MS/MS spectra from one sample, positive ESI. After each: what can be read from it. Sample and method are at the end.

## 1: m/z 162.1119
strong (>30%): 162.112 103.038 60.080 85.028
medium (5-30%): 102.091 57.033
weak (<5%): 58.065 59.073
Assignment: The ion is C7H16NO3+. Class: Organonitrogen compounds. RT 8.6 min. Energy setting: 35.
Peaks: 57.033 C3H5O+ loss of C4H11NO2; 58.065 C3H8N+ loss of C4H8O3; 60.080 C3H10N+ loss of C4H6O3; 85.028 C4H5O2+ loss of C3H11NO; 102.091 C5H12NO+ loss of C2H4O2; 103.038 C4H7O3+ loss of C3H9N; 162.112 precursor

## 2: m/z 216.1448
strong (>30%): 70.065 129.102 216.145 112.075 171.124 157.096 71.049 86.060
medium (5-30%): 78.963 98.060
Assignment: C8H18N5O2+; most likely C8H17N5O2 as [M+H]+. No structure assigned. Class: Carboxylic acids and derivatives. RT 8.4 min. Energy setting: 35.
Chance of each structure for C8H17N5O2 [M+H]+: CNC(=O)C(CCCNC(=N)N)NC=O (in silico) 12%; 2-acetamido-5-(diaminomethylideneamino)pentanamide, CC(=O)NC(CCCN=C(N)N)C(N)=O 11%; not listed 77%
Peaks: 70.065 C4H8N+ loss of C4H10N4O2; 71.049 C4H7O+ loss of C4H11N5O; 86.060 C4H8NO+ loss of C4H10N4O; 98.060 C5H8NO+ loss of C3H10N4O; 112.075 C6H10NO+ loss of C2H8N4O; 129.102 C6H13N2O+ loss of C2H5N3O; 157.096 C7H13N2O2+ loss of CH5N3; 171.124 C7H15N4O+ loss of CH3NO; 216.145 precursor

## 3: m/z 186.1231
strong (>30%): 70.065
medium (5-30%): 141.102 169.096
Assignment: The ion is C8H16N3O2+. Class: Carboxylic acids and derivatives. RT 8.3 min. Energy setting: 35.
Peaks: 70.065 C4H8N+ loss of C4H8N2O2; 141.102 C7H13N2O+ loss of CH3NO; 169.096 C8H13N2O2+ loss of NH3

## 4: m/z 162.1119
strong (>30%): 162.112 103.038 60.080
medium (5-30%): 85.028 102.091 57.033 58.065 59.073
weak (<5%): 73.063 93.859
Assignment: The ion is C7H16NO3+. Class: Organonitrogen compounds. RT 8.5 min. Energy setting: 35.
Peaks: 57.033 C3H5O+ loss of C4H11NO2; 58.065 C3H8N+ loss of C4H8O3; 60.080 C3H10N+ loss of C4H6O3; 85.028 C4H5O2+ loss of C3H11NO; 102.091 C5H12NO+ loss of C2H4O2; 103.038 C4H7O3+ loss of C3H9N; 162.112 precursor

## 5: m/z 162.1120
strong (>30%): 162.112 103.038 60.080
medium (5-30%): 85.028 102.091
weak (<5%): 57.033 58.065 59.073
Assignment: The ion is C7H16NO3+. Class: Organonitrogen compounds. RT 8.7 min. Energy setting: 35.
Peaks: 57.033 C3H5O+ loss of C4H11NO2; 58.065 C3H8N+ loss of C4H8O3; 60.080 C3H10N+ loss of C4H6O3; 85.028 C4H5O2+ loss of C3H11NO; 102.091 C5H12NO+ loss of C2H4O2; 103.038 C4H7O3+ loss of C3H9N; 162.112 precursor

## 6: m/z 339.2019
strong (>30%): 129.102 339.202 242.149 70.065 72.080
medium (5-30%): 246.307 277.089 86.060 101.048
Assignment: C16H27N4O4+; most likely C16H26N4O4 as [M+H]+. No structure assigned. Class: Carboxylic acids and derivatives. RT 8.7 min. Energy setting: 35.
Peaks: 70.065 C4H8N+; 72.080 C4H10N+; 86.060 C4H8NO+; 129.102 C6H13N2O+; 242.149 C11H20N3O3+ loss of C5H7NO; 339.202 precursor

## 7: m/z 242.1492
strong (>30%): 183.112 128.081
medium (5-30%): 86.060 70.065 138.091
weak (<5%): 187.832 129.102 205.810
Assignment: Ion formula probably C11H20N3O3+. Class: Carboxylic acids and derivatives. RT 8.3 min. Energy setting: 35.
Peaks: 70.065 C4H8N+ loss of C7H12N2O3; 86.060 C4H8NO+ loss of C7H12N2O2; 128.081 C5H10N3O+ loss of C6H10O2; 129.102 C6H13N2O+ loss of C5H7NO2; 138.091 C8H12NO+ loss of C3H8N2O2; 183.112 C9H15N2O2+ loss of C2H5NO

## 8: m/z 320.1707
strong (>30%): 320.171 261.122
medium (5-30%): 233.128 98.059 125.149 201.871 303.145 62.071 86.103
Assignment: C15H22N5O3+; most likely C15H21N5O3 as [M+H]+. No structure assigned. RT 8.8 min. Energy setting: 35.
Chance of each structure for C15H21N5O3 [M+H]+: N=C(N)NCCCC1NC(=O)C(Cc2ccc(O)cc2)NC1=O 45%; not listed 55%
Peaks: 98.059 C5H8NO+; 233.128 C13H17N2O2+ loss of C2H5N3O; 261.122 C14H17N2O3+ loss of CH5N3; 320.171 precursor

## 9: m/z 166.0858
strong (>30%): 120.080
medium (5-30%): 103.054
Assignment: Level 2: Phenylalanine | C9H11NO2 | [M+H]+ | NC(Cc1ccccc1)C(=O)O. (Organic acids and derivatives > Carboxylic acids and derivatives). RT 8.4 min. Energy setting: 35.
Peaks: 103.054 C8H7+ loss of CH5NO2; 120.080 C8H10N+ phenylalanine immonium

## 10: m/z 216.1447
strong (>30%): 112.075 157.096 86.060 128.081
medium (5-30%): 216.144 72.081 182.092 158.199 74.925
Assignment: C8H18N5O2+; most likely C8H17N5O2 as [M+H]+. No structure assigned. Class: Carboxylic acids and derivatives. RT 8.5 min. Energy setting: 35.
Chance of each structure for C8H17N5O2 [M+H]+: CC(NC(=O)CCCN=C(N)N)C(N)=O (in silico) 22%; not listed 78%
Peaks: 72.081 C4H10N+ loss of C4H8N4O2; 86.060 C4H8NO+ loss of C4H10N4O; 112.075 C6H10NO+ loss of C2H8N4O; 128.081 C5H10N3O+ loss of C3H8N2O; 157.096 C7H13N2O2+ loss of CH5N3; 216.144 precursor

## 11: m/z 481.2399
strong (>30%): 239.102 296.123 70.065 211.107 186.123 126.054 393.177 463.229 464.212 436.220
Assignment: C21H33N6O7+; most likely C21H32N6O7 as [M+H]+. No structure assigned. RT 8.3 min. Energy setting: 35.
Chance of each structure for C21H32N6O7 [M+H]+: CC(NC(=O)C1CCCN1C(=O)CNC(=O)C1CC(O)CN1C(=O)C1CCCN1C=O)C(N)=O (in silico) 22%; not listed 78%
Peaks: 70.065 C4H8N+; 126.054 C6H8NO2+; 186.123 C8H16N3O2+; 211.107 C10H15N2O3+; 239.102 C11H15N2O4+; 296.123 C13H18N3O5+ loss of C8H15N3O2; 463.229 C21H31N6O6+ loss of H2O; 464.212 C21H30N5O7+ loss of NH3

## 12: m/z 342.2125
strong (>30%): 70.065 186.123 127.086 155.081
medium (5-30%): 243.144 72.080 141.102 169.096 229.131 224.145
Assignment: C15H28N5O4+; most likely C15H27N5O4 as [M+H]+. No structure assigned. Class: Polypeptides. RT 8.6 min. Energy setting: 35.
Peaks: 70.065 C4H8N+; 72.080 C4H10N+; 127.086 C6H11N2O+; 141.102 C7H13N2O+; 155.081 C7H11N2O2+ loss of C8H17N3O2; 169.096 C8H13N2O2+ loss of C7H15N3O2; 186.123 C8H16N3O2+ loss of C7H12N2O2; 229.131 C12H15N5+•; 243.144 C10H19N4O3+ loss of C5H9NO

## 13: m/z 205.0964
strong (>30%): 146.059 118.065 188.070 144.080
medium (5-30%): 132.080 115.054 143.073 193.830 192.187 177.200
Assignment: [M+H]+ of Tryptophan (C11H12N2O2); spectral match. NC(Cc1c[nH]c2ccccc12)C(=O)O. Class: Organoheterocyclic compounds > Indoles and derivatives. RT 8.3 min. Energy setting: 35.
Peaks: 115.054 C9H7+ loss of C2H6N2O2; 118.065 C8H8N+ (piece *c1c[nH]c2ccccc12); 132.080 C9H10N+ (piece *Cc1c[nH]c2ccccc12); 143.073 C10H9N+•; 144.080 C10H10N+ loss of CH3NO2; 146.059 C9H8NO+ loss of C2H5NO; 188.070 C11H10NO2+ loss of NH3

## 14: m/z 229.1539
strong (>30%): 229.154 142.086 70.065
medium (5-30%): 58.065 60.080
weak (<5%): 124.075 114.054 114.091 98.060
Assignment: The ion is C11H21N2O3+. Class: Carboxylic acids and derivatives. RT 8.8 min. Energy setting: 35.
Peaks: 58.065 C3H8N+ loss of C8H13NO3; 60.080 C3H10N+ loss of C8H11NO3; 70.065 C4H8N+ loss of C7H13NO3; 98.060 C5H8NO+ loss of C6H13NO2; 114.054 C5H8NO2+ loss of C6H13NO; 114.091 C6H12NO+ loss of C5H9NO2; 124.075 C7H10NO+ loss of C4H11NO2; 142.086 C7H12NO2+ loss of C4H9NO; 229.154 precursor

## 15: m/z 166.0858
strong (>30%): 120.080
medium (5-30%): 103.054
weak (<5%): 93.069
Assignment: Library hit: Phenylalanine; C9H11NO2; [M+H]+; NC(Cc1ccccc1)C(=O)O. Belongs to Organic acids and derivatives > Carboxylic acids and derivatives. RT 8.3 min. Energy setting: 35.
Peaks: 93.069 C7H9+ loss of C2H3NO2; 103.054 C8H7+ loss of CH5NO2; 120.080 C8H10N+ loss of CH2O2

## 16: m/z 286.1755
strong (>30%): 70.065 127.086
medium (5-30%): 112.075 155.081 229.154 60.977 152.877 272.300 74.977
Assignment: C13H24N3O4+; most likely C13H23N3O4 as [M+H]+. No structure assigned. Class: Polypeptides. RT 8.4 min. Energy setting: 35.
Peaks: 70.065 C4H8N+; 112.075 C6H10NO+ loss of C7H14N2O3; 127.086 C6H11N2O+ loss of C7H13NO3; 155.081 C7H11N2O2+ loss of C6H13NO2; 229.154 C11H21N2O3+ loss of C2H3NO

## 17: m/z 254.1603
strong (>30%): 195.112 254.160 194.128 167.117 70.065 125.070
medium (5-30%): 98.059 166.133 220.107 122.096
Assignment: The ion is C11H20N5O2+. Class: Carboxylic acids and derivatives. RT 8.3 min. Energy setting: 35.
Peaks: 70.065 C4H8N+ loss of C7H12N4O2; 98.059 C5H8NO+ loss of C6H12N4O; 122.096 C8H12N+ loss of C3H8N4O2; 125.070 C6H9N2O+ loss of C5H11N3O; 166.133 C9H16N3+ loss of C2H4N2O2; 167.117 C9H15N2O+ loss of C2H5N3O; 194.128 C10H16N3O+ loss of CH4N2O; 195.112 C10H15N2O2+ loss of CH5N3; 254.160 precursor

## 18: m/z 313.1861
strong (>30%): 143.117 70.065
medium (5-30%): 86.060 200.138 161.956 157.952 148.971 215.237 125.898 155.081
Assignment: C14H25N4O4+; most likely C14H24N4O4 as [M+H]+. No structure assigned. Class: Carboxylic acids and derivatives. RT 8.7 min. Energy setting: 35.
Peaks: 70.065 C4H8N+; 86.060 C4H8NO+; 143.117 C7H15N2O+ loss of C7H10N2O3; 155.081 C7H11N2O2+ loss of C7H14N2O2; 200.138 C9H18N3O2+ loss of C5H7NO2

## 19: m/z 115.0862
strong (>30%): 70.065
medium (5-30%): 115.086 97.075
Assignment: The ion is C5H11N2O+. Class: Carboxylic acids and derivatives. RT 8.7 min. Energy setting: 35.
Peaks: 70.065 C4H8N+ loss of CH3NO; 97.075 C5H9N2+ loss of H2O; 115.086 precursor

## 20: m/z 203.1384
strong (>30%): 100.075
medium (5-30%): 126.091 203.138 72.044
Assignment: The ion is C9H19N2O3+. Class: Carboxylic acids and derivatives. RT 8.3 min. Energy setting: 35.
Peaks: 72.044 C3H6NO+ loss of C6H13NO2; 100.075 C5H10NO+ loss of C4H9NO2; 126.091 C7H12NO+ loss of C2H7NO2; 203.138 precursor

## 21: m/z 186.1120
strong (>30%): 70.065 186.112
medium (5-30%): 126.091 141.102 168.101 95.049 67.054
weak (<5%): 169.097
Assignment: The ion is C9H16NO3+. RT 8.3 min. Energy setting: 35.
Peaks: 67.054 C5H7+ loss of C4H9NO3; 70.065 C4H8N+ loss of C5H8O3; 95.049 C6H7O+ loss of C3H9NO2; 126.091 C7H12NO+ loss of C2H4O2; 168.101 C9H14NO2+ loss of H2O; 186.112 precursor

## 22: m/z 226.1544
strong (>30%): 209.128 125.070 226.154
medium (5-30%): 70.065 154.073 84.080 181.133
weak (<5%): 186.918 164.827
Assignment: C11H20N3O2+; most likely C11H19N3O2 as [M+H]+. No structure assigned. Class: Carboxylic acids and derivatives. RT 8.5 min. Energy setting: 35.
Chance of each structure for C11H19N3O2 [M+H]+: NCCCCC1NC(=O)C2CCCN2C1=O 30%; not listed 70%
Peaks: 70.065 C4H8N+ loss of C7H12N2O2; 84.080 C5H10N+ loss of C6H10N2O2; 125.070 C6H9N2O+ loss of C5H11NO; 154.073 C7H10N2O2+•; 181.133 C10H17N2O+ loss of CH3NO; 209.128 C11H17N2O2+ loss of NH3; 226.154 precursor

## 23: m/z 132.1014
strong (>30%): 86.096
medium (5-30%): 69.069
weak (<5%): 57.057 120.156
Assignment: C6H14NO2+; most likely C6H13NO2 as [M+H]+. No structure assigned. Class: Carboxylic acids and derivatives. RT 8.7 min. Energy setting: 35.
Chance of each structure for C6H13NO2 [M+H]+: Isoleucine, CCC(C)C(N)C(=O)O 42%; not listed 58%
Peaks: 69.069 C5H9+ loss of CH5NO2; 86.096 C5H12N+ loss of CH2O2

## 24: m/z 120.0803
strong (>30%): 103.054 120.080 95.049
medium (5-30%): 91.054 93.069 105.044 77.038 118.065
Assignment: The ion is C8H10N+. Possibly formed in the source. RT 8.3 min. Energy setting: 35.
Peaks: 77.038 C6H5+ loss of C2H5N; 91.054 C7H7+ loss of CH3N; 93.069 C7H9+ loss of HCN; 103.054 C8H7+ loss of NH3; 120.080 precursor

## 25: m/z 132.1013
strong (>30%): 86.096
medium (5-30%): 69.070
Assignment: The ion is C6H14NO2+. Class: Carboxylic acids and derivatives. RT 8.3 min. Energy setting: 35.
Peaks: 69.070 C5H9+ loss of CH5NO2; 86.096 C5H12N+ loss of CH2O2

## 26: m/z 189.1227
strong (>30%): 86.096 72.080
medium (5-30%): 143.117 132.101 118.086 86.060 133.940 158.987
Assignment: C8H17N2O3+; most likely C8H16N2O3 as [M+H]+. No structure assigned. Class: Carboxylic acids and derivatives. RT 8.7 min. Energy setting: 35.
Chance of each structure for C8H16N2O3 [M+H]+: Gly-Ile, CCC(C)C(NC(=O)CN)C(=O)O 15%; Gly-Leu, CC(C)CC(NC(=O)CN)C(=O)O 12%; not listed 73%
Peaks: 72.080 C4H10N+ loss of C4H7NO3; 86.060 C4H8NO+ loss of C4H9NO2; 86.096 C5H12N+ loss of C3H5NO3; 118.086 C5H12NO2+ loss of C3H5NO; 132.101 C6H14NO2+ loss of C2H3NO; 143.117 C7H15N2O+ loss of CH2O2

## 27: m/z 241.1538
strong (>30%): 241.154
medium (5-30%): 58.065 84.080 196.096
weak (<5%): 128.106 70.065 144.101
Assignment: The ion is C12H21N2O3+. Class: Carboxylic acids and derivatives. RT 8.7 min. Energy setting: 35.
Chance of each structure: N,N-dimethyl-prolyl-proline, C[N+]1(C)CCCC1C(=O)N1CCCC1C(=O)O as [M]+ 30%; CN(C)CCC=CC(=O)N1CCCC1C(=O)O as [M+H]+ (in silico) 3%; not listed 67%
Peaks: 58.065 C3H8N+ loss of C9H13NO3; 70.065 C4H8N+ loss of C8H13NO3; 84.080 C5H10N+ loss of C7H11NO3; 128.106 C7H14NO+ loss of C5H7NO2; 144.101 C7H14NO2+ loss of C5H7NO; 196.096 C10H14NO3+ loss of C2H7N; 241.154 precursor

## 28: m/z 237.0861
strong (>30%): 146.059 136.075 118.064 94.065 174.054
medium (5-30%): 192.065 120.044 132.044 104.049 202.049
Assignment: Putatively Formylkynurenine (C11H12N2O4, [M+H]+): NC(CC(=O)c1ccccc1NC=O)C(=O)O. (Organic oxygen compounds > Organooxygen compounds). RT 8.7 min. Energy setting: 35.
Peaks: 94.065 C6H8N+ loss of C5H5NO4; 104.049 C7H6N+ loss of C4H7NO4; 118.064 C8H8N+ loss of C3H5NO4; 120.044 C7H6NO+ (piece *c1ccccc1NC=O); 132.044 C8H6NO+ loss of C3H7NO3; 136.075 C8H10NO+ loss of C3H3NO3; 146.059 C9H8NO+ loss of C2H5NO3; 174.054 C10H8NO2+ loss of CH5NO2; 192.065 C10H10NO3+ loss of CH3NO; 202.049 C11H8NO3+ loss of H2O + NH3

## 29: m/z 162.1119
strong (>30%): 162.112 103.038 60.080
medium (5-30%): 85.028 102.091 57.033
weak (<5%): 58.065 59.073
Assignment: The ion is C7H16NO3+. Class: Organonitrogen compounds. RT 8.7 min. Energy setting: 35.
Peaks: 57.033 C3H5O+ loss of C4H11NO2; 58.065 C3H8N+ loss of C4H8O3; 60.080 C3H10N+ loss of C4H6O3; 85.028 C4H5O2+ loss of C3H11NO; 102.091 C5H12NO+ loss of C2H4O2; 103.038 C4H7O3+ loss of C3H9N; 162.112 precursor

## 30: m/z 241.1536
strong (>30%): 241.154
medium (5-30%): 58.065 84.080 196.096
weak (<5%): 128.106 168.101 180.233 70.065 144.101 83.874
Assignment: The ion is C12H21N2O3+. Class: Carboxylic acids and derivatives. RT 8.6 min. Energy setting: 35.
Chance of each structure: N,N-dimethyl-prolyl-proline, C[N+]1(C)CCCC1C(=O)N1CCCC1C(=O)O as [M]+ 30%; CN(C)CCC=CC(=O)N1CCCC1C(=O)O as [M+H]+ (in silico) 3%; not listed 67%
Peaks: 58.065 C3H8N+ loss of C9H13NO3; 70.065 C4H8N+ loss of C8H13NO3; 84.080 C5H10N+ loss of C7H11NO3; 128.106 C7H14NO+ loss of C5H7NO2; 144.101 C7H14NO2+ loss of C5H7NO; 168.101 C9H14NO2+ loss of C3H7NO; 196.096 C10H14NO3+ loss of C2H7N; 241.154 precursor

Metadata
Species: Homo sapiens
Mass spectrometer: Obitrap ID-X Tribrid
Study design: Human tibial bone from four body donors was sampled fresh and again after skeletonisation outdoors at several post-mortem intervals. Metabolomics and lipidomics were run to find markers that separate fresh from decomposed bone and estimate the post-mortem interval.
Sample metadata: time: 2-10 days (fresh, pre-placement); decomposition stage: Fresh; method: HILIC, positive ESI, metabolomics; material: tibial bone; clinical group: deceased body donor
Title: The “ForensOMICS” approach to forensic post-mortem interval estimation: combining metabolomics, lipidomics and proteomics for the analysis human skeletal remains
